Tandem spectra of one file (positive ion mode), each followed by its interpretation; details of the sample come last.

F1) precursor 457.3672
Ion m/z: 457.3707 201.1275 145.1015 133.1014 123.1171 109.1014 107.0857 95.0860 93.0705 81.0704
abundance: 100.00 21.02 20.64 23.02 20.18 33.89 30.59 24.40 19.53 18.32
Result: C30H49O3+; most likely C30H48O3 as [M+H]+. No structure assigned. (p = 0.84). RT 662 s.
Peak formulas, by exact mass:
  457.3707 precursor
  201.1275 C14H17O+
  123.1171 C9H15+
  109.1014 C8H13+
  107.0857 C8H11+
  95.0860 C7H11+
  93.0705 C7H9+
  81.0704 C6H9+

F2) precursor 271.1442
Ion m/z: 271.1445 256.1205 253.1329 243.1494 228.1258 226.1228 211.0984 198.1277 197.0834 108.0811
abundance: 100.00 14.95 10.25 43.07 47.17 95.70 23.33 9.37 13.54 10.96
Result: Composition C16H19N2O2+; not identified further. (p = 1.00). RT 488 s.
Peak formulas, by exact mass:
  271.1445 precursor
  256.1205 C15H16N2O2+•
  243.1494 C15H19N2O+ loss of CO
  228.1258 C14H16N2O+•
  226.1228 C15H16NO+ loss of CH3NO
  198.1277 C14H16N+ loss of C2H3NO2
  197.0834 C13H11NO+•
  108.0811 C7H10N+

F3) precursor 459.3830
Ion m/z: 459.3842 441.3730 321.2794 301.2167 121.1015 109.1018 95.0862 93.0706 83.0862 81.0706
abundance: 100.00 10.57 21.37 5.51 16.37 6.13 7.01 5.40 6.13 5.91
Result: Composition C30H51O3+; not identified further. (p = 1.00). RT 698 s.
Peak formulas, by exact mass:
  459.3842 precursor
  441.3730 C30H49O2+ loss of H2O
  321.2794 C21H37O2+
  301.2167 C20H29O2+
  121.1015 C9H13+
  109.1018 C8H13+
  95.0862 C7H11+
  93.0706 C7H9+
  83.0862 C6H11+
  81.0706 C6H9+

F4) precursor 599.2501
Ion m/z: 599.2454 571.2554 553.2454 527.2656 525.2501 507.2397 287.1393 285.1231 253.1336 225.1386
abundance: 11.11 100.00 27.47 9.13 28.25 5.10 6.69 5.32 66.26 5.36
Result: Composition C33H35N4O7+; not identified further. Likely class: Tetrapyrroles and derivatives. (p = 0.97). RT 541 s.
Peak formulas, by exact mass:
  599.2454 precursor
  571.2554 C32H35N4O6+ loss of CO
  553.2454 C32H33N4O5+ loss of CH2O2
  527.2656 C31H35N4O4+ loss of C2O3
  525.2501 C31H33N4O4+ loss of C2H2O3
  287.1393 C16H19N2O3+
  253.1336 C16H17N2O+
  225.1386 C15H17N2+

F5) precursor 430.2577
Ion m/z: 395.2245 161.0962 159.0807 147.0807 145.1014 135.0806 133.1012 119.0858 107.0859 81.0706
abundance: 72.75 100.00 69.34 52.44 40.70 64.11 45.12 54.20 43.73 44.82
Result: C25H36NO5+; most likely C25H32O5 as [M+NH4]+. No structure assigned. (p = 0.93). RT 583 s.
Peak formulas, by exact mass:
  161.0962 C11H13O+
  159.0807 C11H11O+
  147.0807 C10H11O+
  135.0806 C9H11O+
  119.0858 C9H11+
  107.0859 C8H11+
  81.0706 C6H9+

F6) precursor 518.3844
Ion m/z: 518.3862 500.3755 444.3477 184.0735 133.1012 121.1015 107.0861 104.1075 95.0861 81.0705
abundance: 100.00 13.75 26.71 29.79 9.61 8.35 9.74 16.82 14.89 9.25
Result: Level 4: C31H52NO5+. RT 591 s.
Peak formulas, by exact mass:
  518.3862 precursor
  500.3755 C31H50NO4+ loss of H2O
  444.3477 C28H46NO3+ loss of C3H6O2
  184.0735 C9H12O4+•
  121.1015 C9H13+
  107.0861 C8H11+
  104.1075 C5H14NO+
  95.0861 C7H11+
  81.0705 C6H9+

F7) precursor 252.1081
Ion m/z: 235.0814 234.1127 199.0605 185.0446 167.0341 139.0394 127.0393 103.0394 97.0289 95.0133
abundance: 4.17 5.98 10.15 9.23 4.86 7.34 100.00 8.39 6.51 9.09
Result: C9H18NO7+; most likely C9H14O7 as [M+NH4]+. No structure assigned. (p = 0.97). RT 58 s.
Peak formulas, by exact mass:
  235.0814 C9H15O7+ loss of NH3
  199.0605 C9H11O5+ loss of 2 H2O + NH3
  185.0446 C8H9O5+ loss of CH9NO2
  167.0341 C8H7O4+ loss of CH11NO3
  139.0394 C7H7O3+
  127.0393 C6H7O3+
  103.0394 C4H7O3+
  97.0289 C5H5O2+
  95.0133 C5H3O2+
Possible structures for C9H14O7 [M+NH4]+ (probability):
  COC(=O)C1OCOC2C(CO)OCOC12: 0.10
  other: 0.90

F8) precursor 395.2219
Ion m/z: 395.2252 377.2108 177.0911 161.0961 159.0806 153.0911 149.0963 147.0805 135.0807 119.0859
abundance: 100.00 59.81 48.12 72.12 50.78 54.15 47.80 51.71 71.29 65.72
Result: Composition C25H31O4+; not identified further. (p = 1.00). RT 572 s.
Peak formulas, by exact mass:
  395.2252 precursor
  177.0911 C11H13O2+
  161.0961 C11H13O+
  159.0806 C11H11O+
  153.0911 C9H13O2+
  149.0963 C10H13O+
  147.0805 C10H11O+
  135.0807 C9H11O+
  119.0859 C9H11+

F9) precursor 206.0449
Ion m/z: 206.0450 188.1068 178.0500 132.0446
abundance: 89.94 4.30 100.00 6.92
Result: C10H8NO4+; most likely C10H7NO4 as [M+H]+. No structure assigned. Likely class: Quinolines and derivatives. (p = 0.99). RT 158 s.
Peak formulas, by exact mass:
  206.0450 precursor
  178.0500 C9H8NO3+ loss of CO
  132.0446 C8H6NO+ loss of C2H2O3
Possible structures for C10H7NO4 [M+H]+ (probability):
  xanthurenic acid, O=C(O)c1cc(O)c2cccc(O)c2n1: 0.26
  6-hydroxykynurenic acid, O=C(O)c1cc(=O)c2cc(O)ccc2[nH]1: 0.05
  other: 0.69

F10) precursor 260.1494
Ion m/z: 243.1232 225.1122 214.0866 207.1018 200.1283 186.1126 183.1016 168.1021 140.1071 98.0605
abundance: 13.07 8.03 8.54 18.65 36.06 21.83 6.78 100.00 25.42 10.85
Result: Composition C12H22NO5+; not identified further. (p = 1.00). RT 274 s.
Peak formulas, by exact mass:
  243.1232 C12H19O5+ loss of NH3
  225.1122 C12H17O4+ loss of H2O + NH3
  207.1018 C12H15O3+ loss of 2 H2O + NH3
  200.1283 C10H18NO3+ loss of C2H4O2
  186.1126 C9H16NO3+ loss of C3H6O2
  183.1016 C10H15O3+ loss of C2H7NO2
  168.1021 C9H14NO2+ loss of C3H8O3
  140.1071 C8H14NO+
  98.0605 C5H8NO+

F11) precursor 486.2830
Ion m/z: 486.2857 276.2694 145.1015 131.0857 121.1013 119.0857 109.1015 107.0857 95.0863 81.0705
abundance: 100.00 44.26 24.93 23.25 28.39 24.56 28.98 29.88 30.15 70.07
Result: Composition C26H41NNaO6+; not identified further. This ion alone may not settle the call. (p = 0.94). RT 572 s.
Peak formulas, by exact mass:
  486.2857 precursor
  276.2694 C19H34N+
  131.0857 C10H11+
  121.1013 C9H13+
  119.0857 C9H11+
  109.1015 C8H13+
  107.0857 C8H11+
  95.0863 C7H11+
  81.0705 C6H9+

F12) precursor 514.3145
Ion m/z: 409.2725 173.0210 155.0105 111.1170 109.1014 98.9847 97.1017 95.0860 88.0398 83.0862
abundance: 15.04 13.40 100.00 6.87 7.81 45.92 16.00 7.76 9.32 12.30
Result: Composition C23H49NO9P+; not identified further. Likely class: Glycerophospholipids. (p = 0.99). RT 607 s.
Peak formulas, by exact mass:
  409.2725 C20H42O6P+
  173.0210 C3H10O6P+
  155.0105 C3H8O5P+
  111.1170 C8H15+
  109.1014 C8H13+
  98.9847 H4O4P+
  97.1017 C7H13+
  95.0860 C7H11+
  88.0398 C3H6NO2+
  83.0862 C6H11+

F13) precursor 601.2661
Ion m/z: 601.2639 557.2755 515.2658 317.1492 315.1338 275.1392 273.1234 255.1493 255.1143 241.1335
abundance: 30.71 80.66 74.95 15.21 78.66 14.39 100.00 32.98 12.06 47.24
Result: C33H37N4O7+; most likely C33H36N4O7 as [M+H]+. No structure assigned. Likely class: Tetrapyrroles and derivatives. (p = 0.97). RT 490 s.
Peak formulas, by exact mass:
  601.2639 precursor
  515.2658 C30H35N4O4+ loss of C3H2O3
  275.1392 C15H19N2O3+
  273.1234 C15H17N2O3+
  255.1493 C16H19N2O+
  255.1143 C15H15N2O2+
  241.1335 C15H17N2O+

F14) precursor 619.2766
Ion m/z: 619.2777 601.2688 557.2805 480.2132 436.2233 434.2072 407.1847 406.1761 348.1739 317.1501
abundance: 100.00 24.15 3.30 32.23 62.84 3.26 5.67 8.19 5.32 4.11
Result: C33H39N4O8+; most likely C33H38N4O8 as [M+H]+. No structure assigned. Likely class: Tetrapyrroles and derivatives. (p = 0.91). RT 376 s.
Peak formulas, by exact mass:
  619.2777 precursor
  601.2688 C33H37N4O7+ loss of H2O
  480.2132 C26H30N3O6+
  436.2233 C25H30N3O4+
  406.1761 C23H24N3O4+
  317.1501 C17H21N2O4+

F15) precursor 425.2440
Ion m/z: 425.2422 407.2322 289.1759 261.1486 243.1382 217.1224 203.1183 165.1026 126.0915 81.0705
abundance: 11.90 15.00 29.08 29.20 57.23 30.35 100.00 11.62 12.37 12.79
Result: Composition C25H33N2O4+; not identified further. (p = 0.99). RT 389 s.
Peak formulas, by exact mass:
  425.2422 precursor
  261.1486 C16H21O3+
  243.1382 C16H19O2+
  217.1224 C14H17O2+
  203.1183 C12H15N2O+
  165.1026 C9H13N2O+
  126.0915 C7H12NO+
  81.0705 C6H9+

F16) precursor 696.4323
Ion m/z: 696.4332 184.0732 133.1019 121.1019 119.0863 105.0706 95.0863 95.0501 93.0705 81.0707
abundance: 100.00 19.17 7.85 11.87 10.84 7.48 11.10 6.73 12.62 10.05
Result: The ion is best explained as C37H62NO11+. RT 586 s.
Peak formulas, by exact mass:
  696.4332 precursor
  184.0732 C9H12O4+•
  121.1019 C9H13+
  119.0863 C9H11+
  105.0706 C8H9+
  95.0863 C7H11+
  95.0501 C6H7O+
  93.0705 C7H9+
  81.0707 C6H9+

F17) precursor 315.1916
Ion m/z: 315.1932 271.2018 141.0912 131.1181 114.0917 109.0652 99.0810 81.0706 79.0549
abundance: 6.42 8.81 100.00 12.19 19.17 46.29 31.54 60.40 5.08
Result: Ion C15H27N2O5+; neutral C15H26N2O5, RDBE 4; structure open. RT 187 s.
Peak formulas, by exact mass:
  315.1932 precursor
  271.2018 C14H27N2O3+ loss of CO2
  141.0912 C8H13O2+
  131.1181 C6H15N2O+
  114.0917 C6H12NO+
  109.0652 C7H9O+
  99.0810 C6H11O+
  81.0706 C6H9+
  79.0549 C6H7+

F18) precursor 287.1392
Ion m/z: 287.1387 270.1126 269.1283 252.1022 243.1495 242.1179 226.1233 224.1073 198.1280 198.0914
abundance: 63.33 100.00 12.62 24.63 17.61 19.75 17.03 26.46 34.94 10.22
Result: C16H19N2O3+; most likely C16H18N2O3 as [M+H]+. No structure assigned. (p = 0.90). RT 253 s.
Peak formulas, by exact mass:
  287.1387 precursor
  270.1126 C16H16NO3+ loss of NH3
  252.1022 C16H14NO2+ loss of H2O + NH3
  243.1495 C15H19N2O+ loss of CO2
  242.1179 C15H16NO2+ loss of CH3NO
  226.1233 C15H16NO+ loss of CH3NO2
  224.1073 C15H14NO+ loss of CH5NO2
  198.1280 C14H16N+ loss of C2H3NO3
  198.0914 C13H12NO+ loss of C3H7NO2

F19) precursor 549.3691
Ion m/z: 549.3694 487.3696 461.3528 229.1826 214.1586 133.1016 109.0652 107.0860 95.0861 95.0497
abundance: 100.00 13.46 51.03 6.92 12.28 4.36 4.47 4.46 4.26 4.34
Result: Formula only (level 4): ion C34H49N2O4+; adduct uncertain. RT 516 s.
Peak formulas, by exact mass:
  549.3694 precursor
  487.3696 C33H47N2O+ loss of CH2O3
  461.3528 C31H45N2O+ loss of C3H4O3
  229.1826 C16H23N+•
  109.0652 C7H9O+
  107.0860 C8H11+
  95.0861 C7H11+
  95.0497 C6H7O+

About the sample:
Source given for the study: environmental samples
Mass spectrometer: Q Exactive
Preparation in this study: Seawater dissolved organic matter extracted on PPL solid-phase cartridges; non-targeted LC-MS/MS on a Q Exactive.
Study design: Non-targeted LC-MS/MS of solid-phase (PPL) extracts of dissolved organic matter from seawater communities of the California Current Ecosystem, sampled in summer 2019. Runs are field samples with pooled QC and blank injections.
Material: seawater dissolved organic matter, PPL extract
Extract: PPL solid-phase extraction
Setting: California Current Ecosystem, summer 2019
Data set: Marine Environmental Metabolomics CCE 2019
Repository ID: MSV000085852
